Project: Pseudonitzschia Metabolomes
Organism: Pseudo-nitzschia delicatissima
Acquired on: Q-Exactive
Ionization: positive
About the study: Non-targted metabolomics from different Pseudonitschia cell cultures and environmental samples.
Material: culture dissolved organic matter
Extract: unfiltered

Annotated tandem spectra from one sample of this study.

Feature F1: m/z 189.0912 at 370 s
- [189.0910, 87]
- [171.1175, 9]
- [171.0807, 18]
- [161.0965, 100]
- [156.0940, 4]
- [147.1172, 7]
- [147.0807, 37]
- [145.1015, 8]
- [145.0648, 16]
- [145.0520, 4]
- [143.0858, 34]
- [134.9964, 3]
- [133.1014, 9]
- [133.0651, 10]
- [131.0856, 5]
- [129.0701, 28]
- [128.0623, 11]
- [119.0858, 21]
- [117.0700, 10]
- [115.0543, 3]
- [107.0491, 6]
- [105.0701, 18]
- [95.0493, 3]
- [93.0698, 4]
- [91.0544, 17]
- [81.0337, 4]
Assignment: Composition C12H13O2+; not identified further. Confidence 1.00.
Peak formulas, by exact mass: 189.0910 C12H13O2+ (precursor); 171.0807 C12H11O+ (loss of H2O); 161.0965 C11H13O+ (loss of CO); 147.0807 C10H11O+ (loss of C2H2O); 145.1015 C11H13+ (loss of CO2); 145.0648 C10H9O+ (loss of C2H4O); 143.0858 C11H11+ (loss of CH2O2); 133.1014 C10H13+ (loss of C2O2); 133.0651 C9H9O+ (loss of C3H4O); 131.0856 C10H11+ (loss of C2H2O2); 129.0701 C10H9+ (loss of C2H4O2); 128.0623 C10H8+•; 119.0858 C9H11+ (loss of C3H2O2); 117.0700 C9H9+ (loss of C3H4O2); 107.0491 C7H7O+ (loss of C5H6O); 105.0701 C8H9+ (loss of C4H4O2); 91.0544 C7H7+ (loss of C5H6O2)

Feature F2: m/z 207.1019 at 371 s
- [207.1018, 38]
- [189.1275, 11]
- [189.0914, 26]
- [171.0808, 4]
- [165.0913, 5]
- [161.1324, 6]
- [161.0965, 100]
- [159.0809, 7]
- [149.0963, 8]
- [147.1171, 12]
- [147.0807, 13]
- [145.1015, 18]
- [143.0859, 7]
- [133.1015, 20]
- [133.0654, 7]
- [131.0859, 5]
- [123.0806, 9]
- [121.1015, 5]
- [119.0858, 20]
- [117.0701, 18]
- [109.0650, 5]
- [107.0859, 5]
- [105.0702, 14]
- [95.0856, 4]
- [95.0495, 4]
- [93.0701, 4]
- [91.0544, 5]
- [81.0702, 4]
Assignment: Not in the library, but it fragments like Terrecyclic Acid (C=C1C(=O)CC2C3CCC(C(=O)O)C12CC3(C)C) offset by -42.0470 = -C3H6. That gives C12H14O3 ([M+H]+). The scaffold is a hypothesis.
Peak formulas, by exact mass: 207.1018 C12H15O3+ (precursor); 189.0914 C12H13O2+ (loss of H2O); 171.0808 C12H11O+ (loss of 2 H2O); 165.0913 C10H13O2+ (loss of C2H2O); 161.0965 C11H13O+ (loss of CH2O2); 147.0807 C10H11O+ (loss of C2H4O2); 145.1015 C11H13+ (loss of CH2O3); 143.0859 C11H11+ (loss of CH2O2 + H2O); 133.1015 C10H13+ (loss of C2H2O3); 133.0654 C9H9O+ (loss of C3H6O2); 131.0859 C10H11+ (loss of C2H4O3); 123.0806 C8H11O+ (loss of C4H4O2); 121.1015 C9H13+ (loss of C3H2O3); 119.0858 C9H11+ (loss of C3H4O3); 117.0701 C9H9+ (loss of C3H6O3); 109.0650 C7H9O+ (loss of C5H6O2); 107.0859 C8H11+; 105.0702 C8H9+; 95.0856 C7H11+; 93.0701 C7H9+; 91.0544 C7H7+

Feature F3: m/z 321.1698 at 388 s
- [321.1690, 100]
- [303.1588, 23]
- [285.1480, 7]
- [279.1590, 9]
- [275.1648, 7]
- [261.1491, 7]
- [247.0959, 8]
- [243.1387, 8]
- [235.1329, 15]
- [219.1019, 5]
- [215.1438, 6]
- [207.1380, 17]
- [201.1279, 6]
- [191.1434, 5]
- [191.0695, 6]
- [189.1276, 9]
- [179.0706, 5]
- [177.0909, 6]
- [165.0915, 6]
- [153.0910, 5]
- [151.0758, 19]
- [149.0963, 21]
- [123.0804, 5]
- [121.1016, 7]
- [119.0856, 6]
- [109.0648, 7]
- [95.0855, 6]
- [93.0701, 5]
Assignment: Composition C18H25O5+; not identified further. Confidence 0.98.
Peak formulas, by exact mass: 321.1690 C18H25O5+ (precursor); 303.1588 C18H23O4+ (loss of H2O); 285.1480 C18H21O3+ (loss of 2 H2O); 279.1590 C16H23O4+ (loss of C2H2O); 275.1648 C17H23O3+ (loss of CH2O2); 261.1491 C16H21O3+ (loss of C2H4O2); 247.0959 C14H15O4+ (loss of C4H10O); 243.1387 C16H19O2+ (loss of C2H6O3); 235.1329 C14H19O3+ (loss of C4H6O2); 219.1019 C13H15O3+; 215.1438 C15H19O+; 207.1380 C13H19O2+; 201.1279 C14H17O+; 191.1434 C13H19O+; 191.0695 C11H11O3+; 189.1276 C13H17O+; 179.0706 C10H11O3+; 177.0909 C11H13O2+; 165.0915 C10H13O2+; 153.0910 C9H13O2+; 151.0758 C9H11O2+; 149.0963 C10H13O+; 123.0804 C8H11O+; 121.1016 C9H13+; 119.0856 C9H11+; 109.0648 C7H9O+; 95.0855 C7H11+; 93.0701 C7H9+

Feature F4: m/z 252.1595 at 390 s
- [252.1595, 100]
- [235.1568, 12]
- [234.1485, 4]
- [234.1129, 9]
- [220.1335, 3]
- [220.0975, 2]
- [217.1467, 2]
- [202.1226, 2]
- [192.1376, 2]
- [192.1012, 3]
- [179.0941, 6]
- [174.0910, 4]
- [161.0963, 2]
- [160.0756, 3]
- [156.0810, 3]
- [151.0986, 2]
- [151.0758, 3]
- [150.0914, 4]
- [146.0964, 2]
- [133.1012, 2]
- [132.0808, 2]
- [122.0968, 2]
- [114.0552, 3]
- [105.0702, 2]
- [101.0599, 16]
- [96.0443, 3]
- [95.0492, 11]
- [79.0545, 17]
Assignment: Composition C14H22NO3+; not identified further. Confidence 1.00.
Peak formulas, by exact mass: 252.1595 C14H22NO3+ (precursor); 235.1568 C14H21NO2+•; 234.1485 C14H20NO2+ (loss of H2O); 220.1335 C13H18NO2+ (loss of CH4O); 217.1467 C14H19NO+•; 202.1226 C13H16NO+ (loss of CH6O2); 192.1376 C12H18NO+ (loss of C2H4O2); 192.1012 C11H14NO2+ (loss of C3H8O); 179.0941 C10H13NO2+•; 174.0910 C11H12NO+ (loss of C3H10O2); 161.0963 C11H13O+ (loss of C3H9NO2); 156.0810 C11H10N+ (loss of C3H12O3); 151.0986 C9H13NO+•; 151.0758 C9H11O2+; 150.0914 C9H12NO+; 146.0964 C10H12N+; 133.1012 C10H13+; 132.0808 C9H10N+; 122.0968 C8H12N+; 114.0552 C5H8NO2+; 105.0702 C8H9+; 101.0599 C5H9O2+; 96.0443 C5H6NO+; 95.0492 C6H7O+; 79.0545 C6H7+

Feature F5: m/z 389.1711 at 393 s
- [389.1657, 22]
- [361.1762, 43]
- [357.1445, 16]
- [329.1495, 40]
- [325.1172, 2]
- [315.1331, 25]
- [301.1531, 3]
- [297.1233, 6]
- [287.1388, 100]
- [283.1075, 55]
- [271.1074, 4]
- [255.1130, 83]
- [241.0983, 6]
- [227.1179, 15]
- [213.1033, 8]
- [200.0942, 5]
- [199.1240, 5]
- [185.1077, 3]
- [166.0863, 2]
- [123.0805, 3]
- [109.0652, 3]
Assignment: Likely formula C20H24N2O6 ([M+H]+, ion C20H25N2O6+). Confidence 0.90.
Peak formulas, by exact mass: 361.1762 C19H25N2O5+ (loss of CO); 357.1445 C19H21N2O5+ (loss of CH4O); 329.1495 C18H21N2O4+ (loss of C2H4O2); 297.1233 C17H17N2O3+ (loss of C3H8O3); 287.1388 C16H19N2O3+; 283.1075 C16H15N2O3+; 255.1130 C15H15N2O2+; 241.0983 C14H13N2O2+; 227.1179 C14H15N2O+; 213.1033 C13H13N2O+; 199.1240 C13H15N2+

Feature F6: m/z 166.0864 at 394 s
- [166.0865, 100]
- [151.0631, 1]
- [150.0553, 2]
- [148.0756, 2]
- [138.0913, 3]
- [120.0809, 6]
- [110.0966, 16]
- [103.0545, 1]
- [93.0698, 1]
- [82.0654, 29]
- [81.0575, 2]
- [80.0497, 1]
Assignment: Composition C9H12NO2+; not identified further. Confidence 1.00.
Peak formulas, by exact mass: 166.0865 C9H12NO2+ (precursor); 150.0553 C8H8NO2+ (loss of CH4); 148.0756 C9H10NO+ (loss of H2O); 138.0913 C8H12NO+ (loss of CO); 120.0809 C8H10N+ (loss of CH2O2); 110.0966 C7H12N+ (loss of C2O2); 82.0654 C5H8N+ (loss of C4H4O2); 80.0497 C5H6N+ (loss of C4H6O2)

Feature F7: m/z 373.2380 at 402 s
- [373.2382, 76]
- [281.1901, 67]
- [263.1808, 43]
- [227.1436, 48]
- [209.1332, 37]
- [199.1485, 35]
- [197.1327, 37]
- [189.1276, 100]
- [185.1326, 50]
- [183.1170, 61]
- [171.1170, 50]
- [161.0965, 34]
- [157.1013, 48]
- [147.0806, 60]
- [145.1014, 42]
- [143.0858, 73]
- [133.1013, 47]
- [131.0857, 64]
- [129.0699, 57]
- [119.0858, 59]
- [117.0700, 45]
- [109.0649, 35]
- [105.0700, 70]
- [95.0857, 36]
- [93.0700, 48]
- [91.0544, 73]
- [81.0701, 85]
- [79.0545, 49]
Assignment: Composition C23H33O4+; not identified further. Confidence 0.99.
Peak formulas, by exact mass: 373.2382 C23H33O4+ (precursor); 281.1901 C20H25O+ (loss of C3H8O3); 227.1436 C16H19O+; 209.1332 C16H17+; 199.1485 C15H19+; 197.1327 C15H17+; 189.1276 C13H17O+; 185.1326 C14H17+; 183.1170 C14H15+; 171.1170 C13H15+; 161.0965 C11H13O+; 157.1013 C12H13+; 147.0806 C10H11O+; 145.1014 C11H13+; 143.0858 C11H11+; 133.1013 C10H13+; 131.0857 C10H11+; 129.0699 C10H9+; 119.0858 C9H11+; 117.0700 C9H9+; 109.0649 C7H9O+; 105.0700 C8H9+; 95.0857 C7H11+; 93.0700 C7H9+; 91.0544 C7H7+; 81.0701 C6H9+; 79.0545 C6H7+

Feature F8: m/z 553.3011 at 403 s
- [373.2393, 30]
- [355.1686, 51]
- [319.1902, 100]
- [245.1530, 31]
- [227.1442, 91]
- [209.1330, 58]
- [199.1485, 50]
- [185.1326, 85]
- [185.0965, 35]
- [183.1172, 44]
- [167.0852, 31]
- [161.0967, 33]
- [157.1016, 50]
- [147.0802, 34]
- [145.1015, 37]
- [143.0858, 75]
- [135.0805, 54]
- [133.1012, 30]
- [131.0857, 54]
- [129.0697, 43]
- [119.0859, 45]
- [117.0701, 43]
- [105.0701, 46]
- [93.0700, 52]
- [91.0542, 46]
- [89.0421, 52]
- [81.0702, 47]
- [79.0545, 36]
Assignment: Composition C29H45O10+; not identified further. Confidence 0.94.
Peak formulas, by exact mass: 319.1902 C19H27O4+; 245.1530 C16H21O2+; 227.1442 C16H19O+; 209.1330 C16H17+; 199.1485 C15H19+; 185.1326 C14H17+; 185.0965 C13H13O+; 183.1172 C14H15+; 167.0852 C13H11+; 161.0967 C11H13O+; 157.1016 C12H13+; 147.0802 C10H11O+; 145.1015 C11H13+; 143.0858 C11H11+; 135.0805 C9H11O+; 133.1012 C10H13+; 131.0857 C10H11+; 129.0697 C10H9+; 119.0859 C9H11+; 117.0701 C9H9+; 105.0701 C8H9+; 93.0700 C7H9+; 91.0542 C7H7+; 81.0702 C6H9+; 79.0545 C6H7+

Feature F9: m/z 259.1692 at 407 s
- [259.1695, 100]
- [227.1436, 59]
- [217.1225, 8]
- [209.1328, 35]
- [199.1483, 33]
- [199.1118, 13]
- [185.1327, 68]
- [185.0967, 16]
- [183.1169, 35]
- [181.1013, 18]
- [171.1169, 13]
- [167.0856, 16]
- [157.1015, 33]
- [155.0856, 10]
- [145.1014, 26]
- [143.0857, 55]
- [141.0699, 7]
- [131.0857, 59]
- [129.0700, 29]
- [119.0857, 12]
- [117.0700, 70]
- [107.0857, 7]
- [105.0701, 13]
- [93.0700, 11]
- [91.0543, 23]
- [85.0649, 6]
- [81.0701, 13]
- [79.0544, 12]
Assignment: Composition C17H23O2+; not identified further. Confidence 1.00.
Peak formulas, by exact mass: 259.1695 C17H23O2+ (precursor); 227.1436 C16H19O+ (loss of CH4O); 217.1225 C14H17O2+ (loss of C3H6); 209.1328 C16H17+ (loss of CH6O2); 199.1483 C15H19+ (loss of C2H4O2); 199.1118 C14H15O+ (loss of C3H8O); 185.1327 C14H17+ (loss of C3H6O2); 185.0967 C13H13O+ (loss of C4H10O); 183.1169 C14H15+ (loss of C3H8O2); 181.1013 C14H13+ (loss of C3H10O2); 171.1169 C13H15+ (loss of C4H8O2); 157.1015 C12H13+; 155.0856 C12H11+; 145.1014 C11H13+; 143.0857 C11H11+; 141.0699 C11H9+; 131.0857 C10H11+; 129.0700 C10H9+; 119.0857 C9H11+; 117.0700 C9H9+; 107.0857 C8H11+; 105.0701 C8H9+; 93.0700 C7H9+; 91.0543 C7H7+; 85.0649 C5H9O+; 81.0701 C6H9+; 79.0544 C6H7+

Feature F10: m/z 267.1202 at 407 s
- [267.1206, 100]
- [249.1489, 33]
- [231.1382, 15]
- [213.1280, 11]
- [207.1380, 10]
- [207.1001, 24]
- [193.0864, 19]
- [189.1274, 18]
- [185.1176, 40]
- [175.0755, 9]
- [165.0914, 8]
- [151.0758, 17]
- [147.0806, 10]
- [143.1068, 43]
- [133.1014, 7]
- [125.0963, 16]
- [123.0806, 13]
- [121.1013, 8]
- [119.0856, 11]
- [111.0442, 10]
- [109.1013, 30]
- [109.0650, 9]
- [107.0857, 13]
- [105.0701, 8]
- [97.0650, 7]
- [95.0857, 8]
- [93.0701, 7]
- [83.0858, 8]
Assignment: Likely formula C12H20O5 ([M+Na]+, ion C12H20NaO5+). Confidence 0.92.
Peak formulas, by exact mass: 267.1206 C12H20NaO5+ (precursor); 207.1001 C10H16NaO3+ (loss of C2H4O2); 193.0864 C11H13O3+ (loss of CH7NaO2); 185.1176 C10H17O3+ (loss of C2H3NaO2); 175.0755 C11H11O2+ (loss of CH9NaO3); 165.0914 C10H13O2+; 151.0758 C9H11O2+; 147.0806 C10H11O+; 143.1068 C8H15O2+; 133.1014 C10H13+; 125.0963 C8H13O+; 123.0806 C8H11O+; 121.1013 C9H13+; 119.0856 C9H11+; 111.0442 C6H7O2+; 109.1013 C8H13+; 109.0650 C7H9O+; 107.0857 C8H11+; 105.0701 C8H9+; 97.0650 C6H9O+; 95.0857 C7H11+; 93.0701 C7H9+; 83.0858 C6H11+

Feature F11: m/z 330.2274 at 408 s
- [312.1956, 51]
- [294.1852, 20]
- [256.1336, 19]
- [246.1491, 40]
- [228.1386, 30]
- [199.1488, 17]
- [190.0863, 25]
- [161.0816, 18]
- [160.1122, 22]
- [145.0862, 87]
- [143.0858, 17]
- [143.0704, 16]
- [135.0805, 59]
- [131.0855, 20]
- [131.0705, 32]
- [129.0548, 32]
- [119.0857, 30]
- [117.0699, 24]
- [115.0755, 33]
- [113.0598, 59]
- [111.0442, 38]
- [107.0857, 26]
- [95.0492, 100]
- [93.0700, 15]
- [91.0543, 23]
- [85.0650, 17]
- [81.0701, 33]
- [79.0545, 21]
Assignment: Composition C17H32NO5+; not identified further. Confidence 0.99.
Peak formulas, by exact mass: 246.1491 C15H20NO2+ (loss of C2H12O3); 228.1386 C15H18NO+; 199.1488 C15H19+; 161.0816 C7H13O4+; 160.1122 C11H14N+; 145.0862 C7H13O3+; 143.0858 C11H11+; 143.0704 C7H11O3+; 135.0805 C9H11O+; 131.0855 C10H11+; 131.0705 C6H11O3+; 129.0548 C6H9O3+; 119.0857 C9H11+; 117.0699 C9H9+; 115.0755 C6H11O2+; 113.0598 C6H9O2+; 111.0442 C6H7O2+; 107.0857 C8H11+; 95.0492 C6H7O+; 93.0700 C7H9+; 91.0543 C7H7+; 85.0650 C5H9O+; 81.0701 C6H9+; 79.0545 C6H7+

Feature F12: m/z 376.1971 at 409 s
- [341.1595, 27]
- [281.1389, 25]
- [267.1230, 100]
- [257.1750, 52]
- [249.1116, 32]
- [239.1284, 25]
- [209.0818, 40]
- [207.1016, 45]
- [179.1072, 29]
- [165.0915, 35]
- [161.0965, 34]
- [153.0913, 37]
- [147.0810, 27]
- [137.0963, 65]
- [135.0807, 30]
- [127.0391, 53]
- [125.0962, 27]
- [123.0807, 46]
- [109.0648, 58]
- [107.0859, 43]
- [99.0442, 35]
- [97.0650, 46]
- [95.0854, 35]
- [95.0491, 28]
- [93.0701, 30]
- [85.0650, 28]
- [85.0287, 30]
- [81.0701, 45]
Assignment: Likely formula C17H26O8 ([M+NH4]+, ion C17H30NO8+). Confidence 0.97.
Peak formulas, by exact mass: 341.1595 C17H25O7+ (loss of H2O + NH3); 281.1389 C15H21O5+ (loss of C2H9NO3); 267.1230 C14H19O5+; 257.1750 C14H25O4+; 249.1116 C14H17O4+; 239.1284 C13H19O4+; 179.1072 C11H15O2+; 165.0915 C10H13O2+; 161.0965 C11H13O+; 153.0913 C9H13O2+; 147.0810 C10H11O+; 137.0963 C9H13O+; 135.0807 C9H11O+; 127.0391 C6H7O3+; 125.0962 C8H13O+; 123.0807 C8H11O+; 109.0648 C7H9O+; 107.0859 C8H11+; 99.0442 C5H7O2+; 97.0650 C6H9O+; 95.0854 C7H11+; 95.0491 C6H7O+; 93.0701 C7H9+; 85.0650 C5H9O+; 85.0287 C4H5O2+; 81.0701 C6H9+

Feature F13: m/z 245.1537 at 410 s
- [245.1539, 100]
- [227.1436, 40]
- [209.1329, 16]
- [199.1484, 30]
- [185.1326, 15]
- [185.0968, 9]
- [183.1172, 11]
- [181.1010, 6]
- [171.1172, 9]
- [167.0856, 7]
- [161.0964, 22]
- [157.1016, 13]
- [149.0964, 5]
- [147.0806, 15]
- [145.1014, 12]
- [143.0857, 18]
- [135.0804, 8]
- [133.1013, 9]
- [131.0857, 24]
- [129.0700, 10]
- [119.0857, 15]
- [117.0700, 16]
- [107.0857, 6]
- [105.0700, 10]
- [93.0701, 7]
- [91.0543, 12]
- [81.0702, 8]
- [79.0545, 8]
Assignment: Composition C16H21O2+; not identified further. Confidence 1.00.
Peak formulas, by exact mass: 245.1539 C16H21O2+ (precursor); 227.1436 C16H19O+ (loss of H2O); 209.1329 C16H17+ (loss of 2 H2O); 199.1484 C15H19+ (loss of CH2O2); 185.1326 C14H17+ (loss of C2H4O2); 185.0968 C13H13O+ (loss of C3H8O); 183.1172 C14H15+ (loss of C2H6O2); 181.1010 C14H13+ (loss of C2H8O2); 171.1172 C13H15+ (loss of C3H6O2); 167.0856 C13H11+ (loss of C3H10O2); 161.0964 C11H13O+ (loss of C5H8O); 157.1016 C12H13+ (loss of C4H8O2); 149.0964 C10H13O+ (loss of C6H8O); 147.0806 C10H11O+ (loss of C6H10O); 145.1014 C11H13+; 143.0857 C11H11+; 135.0804 C9H11O+; 133.1013 C10H13+; 131.0857 C10H11+; 129.0700 C10H9+; 119.0857 C9H11+; 117.0700 C9H9+; 107.0857 C8H11+; 105.0700 C8H9+; 93.0701 C7H9+; 91.0543 C7H7+; 81.0702 C6H9+; 79.0545 C6H7+

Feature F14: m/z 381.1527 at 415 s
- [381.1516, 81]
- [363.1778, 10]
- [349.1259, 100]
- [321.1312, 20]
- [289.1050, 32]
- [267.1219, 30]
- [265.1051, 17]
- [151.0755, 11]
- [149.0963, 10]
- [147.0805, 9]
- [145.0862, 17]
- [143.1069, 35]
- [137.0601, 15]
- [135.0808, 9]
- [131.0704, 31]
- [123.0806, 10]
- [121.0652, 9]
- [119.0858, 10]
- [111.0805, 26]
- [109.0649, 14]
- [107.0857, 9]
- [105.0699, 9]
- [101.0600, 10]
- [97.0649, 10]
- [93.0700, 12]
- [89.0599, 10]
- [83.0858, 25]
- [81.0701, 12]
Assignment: Likely formula C17H26O8 ([M+Na]+, ion C17H26NaO8+). Another ion of the same compound would help confirm this. Confidence 0.91.
Peak formulas, by exact mass: 381.1516 C17H26NaO8+ (precursor); 349.1259 C16H22NaO7+ (loss of CH4O); 321.1312 C15H22NaO6+ (loss of C2H4O2); 289.1050 C14H18NaO5+ (loss of C3H8O3); 265.1051 C12H18NaO5+; 151.0755 C9H11O2+; 149.0963 C10H13O+; 147.0805 C10H11O+; 145.0862 C7H13O3+; 143.1069 C8H15O2+; 137.0601 C8H9O2+; 135.0808 C9H11O+; 131.0704 C6H11O3+; 123.0806 C8H11O+; 121.0652 C8H9O+; 119.0858 C9H11+; 111.0805 C7H11O+; 109.0649 C7H9O+; 107.0857 C8H11+; 105.0699 C8H9+; 101.0600 C5H9O2+; 97.0649 C6H9O+; 93.0700 C7H9+; 89.0599 C4H9O2+; 83.0858 C6H11+; 81.0701 C6H9+

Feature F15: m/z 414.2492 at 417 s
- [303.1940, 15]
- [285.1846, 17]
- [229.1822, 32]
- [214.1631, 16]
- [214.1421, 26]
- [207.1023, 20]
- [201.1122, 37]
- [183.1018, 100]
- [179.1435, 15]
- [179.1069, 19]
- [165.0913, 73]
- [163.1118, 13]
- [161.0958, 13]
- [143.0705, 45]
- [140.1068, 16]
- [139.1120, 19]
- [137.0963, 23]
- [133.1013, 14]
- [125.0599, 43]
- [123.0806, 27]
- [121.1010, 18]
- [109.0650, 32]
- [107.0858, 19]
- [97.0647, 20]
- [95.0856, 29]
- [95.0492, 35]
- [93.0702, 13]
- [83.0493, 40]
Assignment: Likely formula C21H35NO7 ([M+H]+, ion C21H36NO7+). Confidence 0.89.
Peak formulas, by exact mass: 285.1846 C19H25O2+; 229.1822 C16H23N+•; 207.1023 C12H15O3+; 201.1122 C10H17O4+; 183.1018 C10H15O3+; 179.1435 C12H19O+; 179.1069 C11H15O2+; 165.0913 C10H13O2+; 163.1118 C11H15O+; 161.0958 C11H13O+; 143.0705 C7H11O3+; 140.1068 C8H14NO+; 139.1120 C9H15O+; 137.0963 C9H13O+; 133.1013 C10H13+; 125.0599 C7H9O2+; 123.0806 C8H11O+; 121.1010 C9H13+; 109.0650 C7H9O+; 107.0858 C8H11+; 97.0647 C6H9O+; 95.0856 C7H11+; 95.0492 C6H7O+; 93.0702 C7H9+; 83.0493 C5H7O+

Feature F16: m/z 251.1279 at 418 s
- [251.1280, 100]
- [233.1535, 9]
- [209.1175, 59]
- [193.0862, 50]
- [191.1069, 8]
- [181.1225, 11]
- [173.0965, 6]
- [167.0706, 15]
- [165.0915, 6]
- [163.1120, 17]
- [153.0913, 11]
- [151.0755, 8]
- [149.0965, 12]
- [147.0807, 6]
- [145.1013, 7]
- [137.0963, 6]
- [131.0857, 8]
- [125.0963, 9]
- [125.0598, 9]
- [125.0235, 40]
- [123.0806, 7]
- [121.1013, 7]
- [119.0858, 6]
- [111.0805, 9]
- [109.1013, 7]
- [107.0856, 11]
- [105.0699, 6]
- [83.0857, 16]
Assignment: Composition C14H19O4+; not identified further. Confidence 1.00.
Peak formulas, by exact mass: 251.1280 C14H19O4+ (precursor); 209.1175 C12H17O3+ (loss of C2H2O); 193.0862 C11H13O3+ (loss of C3H6O); 191.1069 C12H15O2+ (loss of C2H4O2); 181.1225 C11H17O2+ (loss of C3H2O2); 173.0965 C12H13O+ (loss of C2H6O3); 167.0706 C9H11O3+ (loss of C5H8O); 165.0915 C10H13O2+ (loss of C4H6O2); 163.1120 C11H15O+ (loss of C3H4O3); 153.0913 C9H13O2+ (loss of C5H6O2); 151.0755 C9H11O2+; 149.0965 C10H13O+; 147.0807 C10H11O+; 145.1013 C11H13+; 137.0963 C9H13O+; 131.0857 C10H11+; 125.0963 C8H13O+; 125.0598 C7H9O2+; 125.0235 C6H5O3+; 123.0806 C8H11O+; 121.1013 C9H13+; 119.0858 C9H11+; 111.0805 C7H11O+; 109.1013 C8H13+; 107.0856 C8H11+; 105.0699 C8H9+; 83.0857 C6H11+

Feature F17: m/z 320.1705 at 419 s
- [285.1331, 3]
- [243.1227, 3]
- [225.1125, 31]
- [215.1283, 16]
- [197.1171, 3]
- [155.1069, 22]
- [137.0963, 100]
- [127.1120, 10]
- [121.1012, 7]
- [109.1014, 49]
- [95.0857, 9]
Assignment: Likely formula C14H22O7 ([M+NH4]+, ion C14H26NO7+). Confidence 0.99.
Peak formulas, by exact mass: 225.1125 C12H17O4+ (loss of C2H9NO3); 215.1283 C11H19O4+; 155.1069 C9H15O2+; 137.0963 C9H13O+; 127.1120 C8H15O+; 121.1012 C9H13+; 109.1014 C8H13+; 95.0857 C7H11+

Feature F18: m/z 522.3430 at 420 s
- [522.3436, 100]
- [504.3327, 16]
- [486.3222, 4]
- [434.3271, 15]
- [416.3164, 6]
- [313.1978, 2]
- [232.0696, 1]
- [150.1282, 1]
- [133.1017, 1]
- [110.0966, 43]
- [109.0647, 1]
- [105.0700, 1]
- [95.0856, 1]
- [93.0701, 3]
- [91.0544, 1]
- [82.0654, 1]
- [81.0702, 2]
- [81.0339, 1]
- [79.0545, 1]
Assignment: Composition C29H48NO7+; not identified further. Confidence 0.99.
Peak formulas, by exact mass: 522.3436 C29H48NO7+ (precursor); 504.3327 C29H46NO6+ (loss of H2O); 486.3222 C29H44NO5+ (loss of 2 H2O); 434.3271 C26H44NO4+ (loss of C3H4O3); 416.3164 C26H42NO3+; 110.0966 C7H12N+; 93.0701 C7H9+; 81.0702 C6H9+

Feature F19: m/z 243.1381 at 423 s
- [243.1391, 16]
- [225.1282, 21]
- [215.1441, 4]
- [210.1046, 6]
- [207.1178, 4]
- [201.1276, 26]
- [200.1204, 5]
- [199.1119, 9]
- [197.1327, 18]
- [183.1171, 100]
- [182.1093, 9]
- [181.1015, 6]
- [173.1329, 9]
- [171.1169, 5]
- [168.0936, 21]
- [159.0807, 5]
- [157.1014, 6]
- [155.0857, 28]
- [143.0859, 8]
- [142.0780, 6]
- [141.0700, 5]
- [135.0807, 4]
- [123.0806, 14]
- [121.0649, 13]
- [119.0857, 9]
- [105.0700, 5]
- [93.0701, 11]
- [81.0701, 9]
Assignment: Composition C16H19O2+; not identified further. Confidence 1.00.
Peak formulas, by exact mass: 243.1391 C16H19O2+ (precursor); 225.1282 C16H17O+ (loss of H2O); 215.1441 C15H19O+ (loss of CO); 207.1178 C16H15+ (loss of 2 H2O); 201.1276 C14H17O+ (loss of C2H2O); 199.1119 C14H15O+ (loss of C2H4O); 197.1327 C15H17+ (loss of CH2O2); 183.1171 C14H15+ (loss of C2H4O2); 181.1015 C14H13+ (loss of C2H6O2); 173.1329 C13H17+ (loss of C3H2O2); 171.1169 C13H15+ (loss of C3H4O2); 168.0936 C13H12+•; 159.0807 C11H11O+ (loss of C5H8O); 157.1014 C12H13+ (loss of C4H6O2); 155.0857 C12H11+ (loss of C4H8O2); 143.0859 C11H11+; 141.0700 C11H9+; 135.0807 C9H11O+; 123.0806 C8H11O+; 121.0649 C8H9O+; 119.0857 C9H11+; 105.0700 C8H9+; 93.0701 C7H9+; 81.0701 C6H9+

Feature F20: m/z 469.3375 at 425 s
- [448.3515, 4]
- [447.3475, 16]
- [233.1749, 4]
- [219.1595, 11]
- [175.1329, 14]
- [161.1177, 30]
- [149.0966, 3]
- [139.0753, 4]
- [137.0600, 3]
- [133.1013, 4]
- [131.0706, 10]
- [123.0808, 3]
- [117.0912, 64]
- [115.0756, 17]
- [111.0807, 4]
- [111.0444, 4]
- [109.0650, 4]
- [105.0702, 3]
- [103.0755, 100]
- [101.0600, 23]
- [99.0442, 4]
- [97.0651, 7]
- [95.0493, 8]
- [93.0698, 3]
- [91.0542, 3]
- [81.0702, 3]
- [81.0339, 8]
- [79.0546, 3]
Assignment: Likely formula C23H48O9 ([M+H]+, ion C23H49O9+). Confidence 0.96.
Peak formulas, by exact mass: 233.1749 C12H25O4+; 219.1595 C11H23O4+; 175.1329 C9H19O3+; 161.1177 C8H17O3+; 139.0753 C8H11O2+; 131.0706 C6H11O3+; 117.0912 C6H13O2+; 115.0756 C6H11O2+; 109.0650 C7H9O+; 103.0755 C5H11O2+; 101.0600 C5H9O2+; 99.0442 C5H7O2+; 97.0651 C6H9O+; 95.0493 C6H7O+; 81.0339 C5H5O+
Chance of each structure for C23H48O9 [M+H]+: CCOCC(O)COC(C)COC(C)COC(C)COC(C)COC(C)COC(C)CO (10%); CC(O)COC(C)COC(C)COC(C)COC(C)COC(C)COC(C)COCCO (in silico) (9%); CC(CO)OCC(C)OCC(C)OCC(C)OCC(C)OCC(C)OCC(C)OCCO (in silico) (7%); something else (74%)
